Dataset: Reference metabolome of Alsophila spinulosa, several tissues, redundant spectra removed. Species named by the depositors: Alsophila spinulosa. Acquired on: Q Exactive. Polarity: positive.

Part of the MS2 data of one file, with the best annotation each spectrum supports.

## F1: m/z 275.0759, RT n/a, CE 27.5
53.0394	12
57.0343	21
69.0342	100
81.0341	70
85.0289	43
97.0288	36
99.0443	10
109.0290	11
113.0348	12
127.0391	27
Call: Ion formula C11H15O8+; adduct and structure open. Estimated probability 0.99.
Peak assignments: 53.0394 = C4H5+; 57.0343 = C3H5O+; 69.0342 = C4H5O+; 81.0341 = C5H5O+; 85.0289 = C4H5O2+; 97.0288 = C5H5O2+; 99.0443 = C5H7O2+; 109.0290 = C6H5O2+; 127.0391 = C6H7O3+

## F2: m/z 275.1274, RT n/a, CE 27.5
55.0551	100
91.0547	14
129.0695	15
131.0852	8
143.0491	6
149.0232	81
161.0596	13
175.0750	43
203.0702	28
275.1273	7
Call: Ion formula C16H19O4+; adduct and structure open. Likely class: Benzene and substituted derivatives. Estimated probability 0.96.
Candidates for C16H18O4 [M+H]+, with the chance of each: bis(2-methylprop-2-enyl) benzene-1,2-dicarboxylate, C=C(C)COC(=O)c1ccccc1C(=O)OCC(=C)C, p=25%; bis(2-methylprop-1-enyl) benzene-1,4-dicarboxylate, CC(C)=COC(=O)c1ccc(C(=O)OC=C(C)C)cc1, p=13%; bis(2-methylprop-2-enyl) benzene-1,3-dicarboxylate, C=C(C)COC(=O)c1cccc(C(=O)OCC(=C)C)c1, p=11%; bis(but-3-enyl) benzene-1,3-dicarboxylate, C=CCCOC(=O)c1cccc(C(=O)OCCC=C)c1, p=10%; bis(but-3-enyl) benzene-1,4-dicarboxylate, C=CCCOC(=O)c1ccc(C(=O)OCCC=C)cc1, p=9%; not listed, p=32%
Peak assignments: 55.0551 = C4H7+; 91.0547 = C7H7+; 129.0695 = C10H9+; 131.0852 = C10H11+; 143.0491 = C10H7O+; 149.0232 = C8H5O3+; 161.0596 = C10H9O2+; 175.0750 = C11H11O2+; 203.0702 = C12H11O3+ loss of C4H8O; 275.1273 = precursor

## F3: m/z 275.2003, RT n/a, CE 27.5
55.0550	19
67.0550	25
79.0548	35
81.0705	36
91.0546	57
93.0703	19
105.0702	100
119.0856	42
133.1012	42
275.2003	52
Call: Ion formula C18H27O2+; adduct and structure open. Likely class: Fatty Acyls. Estimated probability 1.00.
Peak assignments: 55.0550 = C4H7+; 67.0550 = C5H7+; 79.0548 = C6H7+; 81.0705 = C6H9+; 91.0546 = C7H7+; 93.0703 = C7H9+; 105.0702 = C8H9+; 119.0856 = C9H11+; 133.1012 = C10H13+; 275.2003 = precursor
